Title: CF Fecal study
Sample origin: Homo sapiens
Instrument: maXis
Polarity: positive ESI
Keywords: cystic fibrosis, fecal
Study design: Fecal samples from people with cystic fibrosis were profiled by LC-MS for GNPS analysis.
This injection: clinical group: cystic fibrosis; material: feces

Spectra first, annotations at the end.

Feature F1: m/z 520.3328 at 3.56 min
110.0733 3
133.0860 26 C6H13O3+
136.0749 7
147.0760 3
167.0937 3
169.0973 4
173.1272 4
177.1118 21 C8H17O4+
187.1072 5
200.1394 4
201.1243 4
219.1260 3
221.1389 6 C10H21O5+
223.1570 3
227.1758 4
229.1164 4
235.1490 3
245.1290 3
247.1117 3
265.1640 8 C12H25O6+
271.0788 39
272.0812 4
279.1329 3
295.1653 6
309.1901 4
353.2132 5
371.2247 3
422.2735 3
441.2676 5 C20H41O10+ (loss of C2H9NO2)
459.2751 6
503.3053 100 C22H47O12+ (loss of NH3)
504.3077 28
505.3090 5
517.3167 4
518.3105 5
520.3320 57 C22H50NO12+ (precursor)
Feature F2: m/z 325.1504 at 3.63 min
120.0841 3
124.0770 4
125.0337 3
129.1035 4
134.0654 2
136.0728 4
139.0526 2
147.1186 2
149.0339 27 C7H5N2O2+ (loss of C7H16N2O3)
150.0381 6
156.0785 4
165.0807 2
166.0627 12 C9H10O3+•
166.0821 4
167.0450 18 C7H7N2O3+ (loss of C7H14N2O2)
175.1183 3
177.0292 8 C8H5N2O3+ (loss of C6H16N2O2)
178.0596 11
179.0642 4
192.0752 3
194.0554 14 C8H8N3O3+ (loss of C6H13NO2)
195.0405 15 C8H7N2O4+ (loss of C6H14N2O)
202.0930 3
206.0564 26 C9H8N3O3+ (loss of C5H13NO2)
220.0746 6
243.1627 4
244.1082 6 C13H14N3O2+ (loss of CH7NO3)
262.1180 100 C13H16N3O3+ (loss of CH5NO2)
263.1229 16
280.1256 4
290.1140 4
308.1235 63 C14H18N3O5+ (loss of NH3)
309.1281 11
310.1273 3
323.1956 7
325.1502 16 C14H21N4O5+ (precursor)
Feature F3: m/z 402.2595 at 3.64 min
98.0981 5
112.1091 5
120.0808 11 C8H10N+
124.0394 6 C6H6NO2+
127.0871 5 C6H11N2O+
129.1035 7
136.0766 5 C8H10NO+
141.1024 6 C7H13N2O+
143.1165 16
144.1020 100 C7H14NO2+
144.1390 17 C8H18NO+
145.1058 15
159.0913 5 C10H11N2+
169.1318 4
171.1120 12 C8H15N2O2+
182.0806 6 C9H12NO3+
185.1646 6 C10H21N2O+
197.1280 5 C10H17N2O2+
201.1206 5
207.1126 7 C11H15N2O2+ (loss of C8H21NO4)
213.1592 8 C11H21N2O2+ (loss of C8H15NO4)
229.1550 9 C11H21N2O3+ (loss of C8H15NO3)
230.1570 9
231.1673 15
233.1493 5 C10H21N2O4+ (loss of C9H15NO2)
245.1829 6
257.1855 90 C13H25N2O3+ (loss of C6H11NO3)
258.1896 13
272.1617 5
285.1817 48 C14H25N2O4+ (loss of C5H11NO2)
286.1848 13
315.1563 4 C14H23N2O6+ (loss of C5H13N)
385.1564 5
386.2411 4
399.2570 4
402.2623 10
Feature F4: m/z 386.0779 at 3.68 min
103.0524 2
107.0725 2
120.0794 6
122.0602 4
129.1027 3 C6H13N2O+
132.1001 3
135.0556 3
136.0756 11 C8H10NO+
137.0779 3
138.0532 3 C5H7F3N+
151.0498 27 C7H7N2O2+
152.0519 6
157.1311 2
182.0153 5
185.1288 2
187.1084 2
191.1168 2 C11H15N2O+ (loss of C5F3NO2S)
204.0649 4
205.0706 6
215.1413 3
218.0384 2
234.0194 4
236.0350 28
237.0404 3
238.0268 4
253.1389 2
269.0787 2
270.0882 4
284.1066 2
347.2233 2
352.0904 3 C16H13F3N3O3+ (loss of H2S)
353.0932 4
354.1031 2
358.2513 3
368.0674 2 C16H13F3N3O2S+ (loss of H2O)
386.0778 100 C16H15F3N3O3S+ (precursor)
Feature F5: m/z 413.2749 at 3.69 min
129.1024 4
130.0860 3
132.1014 8 C6H14NO2+
134.0984 3
136.0714 4
151.0868 6 C8H11N2O+
152.0447 2
155.0551 3
157.1332 10 C8H17N2O+
173.1308 2
175.1164 3
185.1280 5 C9H17N2O2+
185.1645 3
194.0923 9 C9H12N3O2+
195.0518 3
199.1782 3
201.1186 3
211.1178 7 C9H15N4O2+
213.1574 3
229.1551 100 C11H21N2O3+ (loss of C9H16N2O2)
230.1576 13
231.1699 7 C11H23N2O3+ (loss of C9H14N2O2)
239.1145 16 C10H15N4O3+ (loss of C10H22O2)
239.1744 3
240.1166 4
251.1805 3
252.1094 3
265.0950 4
282.1194 5
282.1789 3
284.1990 3
365.1923 3
370.2066 6
371.2075 2
411.1942 3
413.2728 6 C20H37N4O5+ (precursor)
Feature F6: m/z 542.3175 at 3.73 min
102.0533 2
155.0815 4
173.0913 16 C7H13N2O3+
174.0977 2
183.0743 2
183.1489 3
201.0864 11 C8H13N2O4+
229.1551 100 C11H21N2O3+
230.1568 12
314.1698 4 C14H24N3O5+
342.2405 5
411.2229 2
542.3184 18 C25H44N5O8+ (precursor)
Feature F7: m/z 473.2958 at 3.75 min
102.0572 7
129.0670 14
132.1013 12 C6H14NO2+
143.1167 6
155.0930 8 C6H11N4O+
166.0877 6
170.1173 21 C9H16NO2+
173.1281 9 C8H17N2O2+
185.1664 12
197.1286 22 C10H17N2O2+
198.1330 6
201.1223 8 C9H17N2O3+
211.1039 6 C5H15N4O5+
211.1412 6 C6H19N4O4+
215.1386 100 C10H19N2O3+
216.1425 10
225.1240 14 C11H17N2O3+
228.1335 33 C10H18N3O3+
229.1193 6 C10H17N2O4+
231.1705 97 C11H23N2O3+
232.1722 13
243.1336 79 C11H19N2O4+
244.1332 16 C15H18NO2+
245.1854 13 C12H25N2O3+
246.2033 6
296.1961 9 C15H26N3O3+ (loss of C7H15NO4)
298.2089 6
324.1916 36 C16H26N3O4+ (loss of C6H15NO3)
341.2189 9 C16H29N4O4+ (loss of C6H12O3)
342.2025 69 C16H28N3O5+ (loss of C6H13NO2)
342.2478 6
343.2033 18
344.2044 10
370.1550 6
455.2832 12 C22H39N4O6+ (loss of H2O)
473.2966 51 C22H41N4O7+ (precursor)
Feature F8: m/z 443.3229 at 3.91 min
132.1026 3
135.0548 4
136.0750 2
173.1282 2
185.1648 48 C10H21N2O+
186.1662 6
187.1417 3
213.1600 100 C11H21N2O2+
214.1622 11
231.1705 93 C11H23N2O3+
232.1727 10
236.0357 7
245.1875 5
267.2079 4 C15H27N2O2+ (loss of C7H16N2O3)
312.2281 50 C16H30N3O3+ (loss of C6H13NO2)
313.2309 9
314.2335 3
321.1823 4
344.2512 7
345.2570 2
370.0848 3
443.3218 24 C22H43N4O5+ (precursor)
Feature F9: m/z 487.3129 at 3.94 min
102.0545 8 C4H8NO2+
110.0723 2
129.1029 5 C6H13N2O+
130.0504 4 C5H8NO3+
132.1000 4
136.0765 2
152.1082 3
157.0962 7 C7H13N2O2+
170.1185 6 C9H16NO2+
187.1083 5 C8H15N2O3+
197.0830 6 C11H9N4+
197.1282 9 C10H17N2O2+
199.1787 3
215.1388 54 C10H19N2O3+
216.1430 5
217.1459 2
219.1342 7 C9H19N2O4+
227.1765 2
243.1344 79 C11H19N2O4+
244.1357 17
245.1864 100 C12H25N2O3+
246.1887 15
247.1972 2
255.1433 2
270.1818 13 C13H24N3O3+
328.2238 4
332.2178 3
356.2176 50 C17H30N3O5+ (loss of C6H13NO2)
357.2193 10
358.2239 3
369.2497 6 C18H33N4O4+ (loss of C5H10O3)
374.2279 11 C17H32N3O6+ (loss of C6H11NO)
441.3129 3
469.2981 6
470.3020 2
487.3121 47 C23H43N4O7+ (precursor)
Feature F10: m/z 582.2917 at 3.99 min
119.0481 3
130.0635 4
136.0758 81 C8H10NO+
137.0773 7
142.1236 3
144.0803 4 C10H10N+
146.0587 6
159.0888 8
181.0983 3
187.1438 3
188.0708 37 C11H10NO2+
189.0728 6
205.0975 26 C11H13N2O2+
206.1003 3
215.1369 8
225.1023 4 C14H13N2O+
229.1561 3
245.0901 5
246.0960 4
249.1593 32 C14H21N2O2+
250.1620 4
260.1373 4
270.1216 4
277.1553 16 C15H21N2O3+
278.1600 4
288.1348 3
306.1450 100 C15H20N3O4+
307.1480 15
316.1277 4 C16H18N3O4+
378.2018 43 C19H28N3O5+
379.2044 8
419.2274 4
420.2293 4
564.2790 24 C30H38N5O6+ (loss of H2O)
565.2839 6
582.2927 63 C30H40N5O7+ (precursor)
Feature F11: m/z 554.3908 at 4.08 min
199.1801 22 C11H23N2O+
200.1861 2
227.1751 14 C12H23N2O2+
228.1777 2
229.1555 100 C11H21N2O3+
230.1576 11
326.2435 9 C17H32N3O3+
327.2477 3
328.2232 10 C16H30N3O4+
329.2253 3
554.3912 16 C28H52N5O6+ (precursor)
Feature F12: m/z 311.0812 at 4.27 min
92.0504 1
108.0441 13 C6H6NO+
109.0475 2
113.0604 1
124.0536 1
126.0681 2
127.0494 2 C5H7N2O2+ (loss of C7H8N2O2S)
141.0545 3 C7H9O3+ (loss of C5H6N4OS)
151.1131 1
154.0610 4 C6H8N3O2+ (loss of C6H7NO2S)
155.0671 3
156.0113 17 C6H6NO2S+ (loss of C6H9N3O2)
156.0770 37 C6H10N3O2+ (loss of C6H5NO2S)
157.0161 1
157.0471 2
157.0787 2
173.0583 4 C9H7N3O+•
174.0634 1
218.0230 4 C6H8N3O4S+ (loss of C6H7N)
220.0163 1
230.0785 2
245.1029 4 C12H13N4O2+ (loss of H2O2S)
253.1354 1
311.0814 100 C12H15N4O4S+ (precursor)
Feature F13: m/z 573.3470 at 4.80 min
102.0668 33
117.0900 6 C6H13O2+
124.0801 39
131.0697 6 C6H11O3+
133.0857 90 C6H13O3+
134.0884 5
146.0933 36
155.0986 39
161.1162 5 C8H17O3+
166.0882 4
168.1071 25
175.0945 8
177.1122 100 C8H17O4+
178.1156 7
190.1197 15
199.1248 37
212.1326 10
219.1234 7 C10H19O5+
221.1376 55 C10H21O5+
243.1518 24
265.1640 21 C12H25O6+
266.1693 4
287.1767 4
309.1903 9 C14H29O7+
315.1945 4 C20H27O3+
327.2008 4
353.2168 5 C16H33O8+
355.2622 21
356.2637 9
371.2227 5
373.2730 19
391.2832 4
397.2463 3
415.2533 5 C18H39O10+ (loss of C8H14O3)
459.2796 4
547.3284 4
Feature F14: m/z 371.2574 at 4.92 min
119.0849 7 C9H11+
131.0845 8 C10H11+
133.1010 7 C10H13+
145.1003 14 C11H13+
157.1000 9
159.1147 8
169.1008 11 C13H13+
171.1172 6 C13H15+
173.1298 6
177.1274 6 C12H17O+ (loss of C12H18O2)
183.1181 11
185.1312 8 C14H17+ (loss of C10H18O3)
193.1238 8
195.1191 8
197.1331 13 C15H17+ (loss of C9H18O3)
199.1446 7
209.1322 7 C16H17+ (loss of C8H18O3)
211.1486 13 C16H19+ (loss of C8H16O3)
223.1489 7 C17H19+ (loss of C7H16O3)
225.1634 12 C17H21+ (loss of C7H14O3)
227.1389 7
243.1382 6 C16H19O2+ (loss of C8H16O)
245.1499 12
247.1676 8 C16H23O2+ (loss of C8H12O)
271.1733 7
293.2245 8 C22H29+ (loss of C2H6O3)
311.2021 9 C21H27O2+ (loss of C3H8O)
317.2265 10 C24H29+ (loss of 3 H2O)
318.2201 10 C20H30O3+•
335.2371 38 C24H31O+ (loss of 2 H2O)
336.2360 8
337.2446 6
353.2473 95 C24H33O2+ (loss of H2O)
354.2494 23
355.2621 17
371.2584 100 C24H35O3+ (precursor)
Feature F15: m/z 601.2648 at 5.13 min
102.0679 3
133.0862 5
166.0874 2
177.1112 5
221.1387 4
243.1115 8 C14H15N2O2+
243.1502 2
255.1142 4
271.1452 5 C16H19N2O2+
284.1159 3
285.1233 9 C16H17N2O3+
299.1392 100 C17H19N2O3+
300.1423 20
301.1507 8 C12H21N4O5+
303.1347 12 C16H19N2O4+
601.2659 5 C33H37N4O7+ (precursor)
Feature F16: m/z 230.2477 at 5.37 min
212.2369 100 C14H30N+ (loss of H2O)
213.2414 14
230.2475 13 C14H32NO+ (precursor)
Feature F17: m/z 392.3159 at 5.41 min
100.0741 4
105.0680 5
121.1000 8
133.1022 9
135.1172 6 C10H15+
145.0994 9
147.1161 6 C11H15+
149.1294 5
159.1166 7 C12H15+
161.1337 9
173.1320 13 C13H17+
175.1118 4 C12H15O+
177.1254 5
187.1488 5 C14H19+
197.1376 4
199.1480 5 C15H19+ (loss of C9H23NO3)
211.1480 4 C16H19+ (loss of C8H23NO3)
215.1796 9 C16H23+ (loss of C8H19NO3)
229.1587 5
229.1908 5
241.1978 9
243.2078 6
298.2177 5
321.2578 10 C24H33+ (loss of H9NO3)
337.2517 6
338.2841 6 C24H36N+ (loss of 3 H2O)
339.2694 16 C24H35O+ (loss of 2 H2O + NH3)
355.2593 8
356.2953 100 C24H38NO+ (loss of 2 H2O)
357.2988 24
358.3000 6
372.2883 5
373.2725 5
374.3058 9 C24H40NO2+ (loss of H2O)
375.3080 4
390.2739 6
Feature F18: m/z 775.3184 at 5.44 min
120.0790 5
133.0855 6 C6H13O3+
177.1098 5
190.1172 4
232.1291 4 C9H18N3O4+
241.1319 10 C15H17N2O+
243.1510 9
265.1646 6
266.1306 4
269.1281 6 C16H17N2O2+
287.1381 6 C16H19N2O3+
299.1407 15
300.1449 9 C14H22NO6+
306.1555 7 C13H24NO7+
313.1553 100 C18H21N2O3+
314.1597 35
315.1680 4
345.2831 5
382.3043 5
458.1620 7
474.1874 6 C23H28N3O8+
475.1718 12
476.1700 9 C27H26NO7+
599.2763 10 C35H39N2O7+ (loss of C5H8N2O5)
600.3036 6

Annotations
F1 (520.3328): Composition C22H50NO12+; not identified further. Another ion of the same compound would help confirm this.
F2 (325.1504): Composition C14H21N4O5+; not identified further. Class: Carboxylic acids and derivatives.
F3 (402.2595): C19H36N3O6+; most likely C19H35N3O6 as [M+H]+. No structure assigned.
F4 (386.0779): C16H15F3N3O3S+; most likely C16H14F3N3O3S as [M+H]+. No structure assigned.
Structure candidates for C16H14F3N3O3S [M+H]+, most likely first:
- 15% Cc1c(OCC(F)(F)F)ccnc1CS(=O)c1nc2ccc(O)cc2[nH]1
- 8% Cc1c(OCC(F)(F)F)ccnc1CSc1nc2c(O)cc(O)cc2[nH]1 (in silico)
- 77% not listed
F5 (413.2749): C20H37N4O5+; most likely C20H36N4O5 as [M+H]+. No structure assigned.
Structure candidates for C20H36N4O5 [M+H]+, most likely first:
- 5% CCC(C)C(NC(=O)C1CCCN1C(=O)C(NC(=O)C(C)N)C(C)CC)C(=O)O (in silico)
- 4% CCC(C)C(NC(=O)C(C)N)C(=O)N1CCCC1C(=O)NC(CC(C)C)C(=O)O (in silico)
- 3% CCC(C)C(N)C(=O)NC(C)C(=O)N1CCCC1C(=O)NC(C(=O)O)C(C)CC (in silico)
- 88% not listed
F6 (542.3175): C25H44N5O8+; most likely C25H43N5O8 as [M+H]+. No structure assigned.
F7 (473.2958): C22H41N4O7+; most likely C22H40N4O7 as [M+H]+. No structure assigned.
F8 (443.3229): C22H43N4O5+; most likely C22H42N4O5 as [M+H]+. No structure assigned.
F9 (487.3129): C23H43N4O7+; most likely C23H42N4O7 as [M+H]+. No structure assigned.
F10 (582.2917): C30H40N5O7+; most likely C30H39N5O7 as [M+H]+. No structure assigned. Class: Polypeptides.
Structure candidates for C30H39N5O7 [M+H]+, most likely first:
- 9% CCC(C)C(NC(=O)C(N)Cc1ccc(O)cc1)C(=O)NC(C(=O)NC(Cc1c[nH]c2ccccc12)C(=O)O)C(C)O (in silico)
- 6% CC(C)CC(NC(=O)C(N)Cc1ccc(O)cc1)C(=O)NC(C(=O)NC(Cc1c[nH]c2ccccc12)C(=O)O)C(C)O (in silico)
- 85% not listed
F11 (554.3908): C28H52N5O6+; most likely C28H51N5O6 as [M+H]+. No structure assigned. Class: Polypeptides.
F12 (311.0812): Composition C12H15N4O4S+; not identified further.
F13 (573.3470): Composition C26H53O13+; not identified further. Another ion of the same compound would help confirm this.
F14 (371.2574): Composition C24H35O3+; not identified further.
F15 (601.2648): Composition C33H37N4O7+; not identified further. Class: Tetrapyrroles and derivatives.
F16 (230.2477): C14H32NO+; most likely C14H31NO as [M+H]+. No structure assigned.
F17 (392.3159): C24H42NO3+; most likely C24H41NO3 as [M+H]+. No structure assigned.
Structure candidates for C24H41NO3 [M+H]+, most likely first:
- 16% CC(CCC(N)=O)C1CCC2C3C(O)CC4CC(O)CCC4(C)C3CCC12C
- 11% CC(CCC(N)=O)C1CCC2C3CC(O)C4CC(O)CCC4(C)C3CCC12C (in silico)
- 8% CC(CCC(N)=O)C1CCC2C3CCC4CC(O)CCC4(C)C3CC(O)C12C
- 65% not listed
F18 (775.3184): C40H47N4O12+; most likely C40H46N4O12 as [M+H]+. No structure assigned.
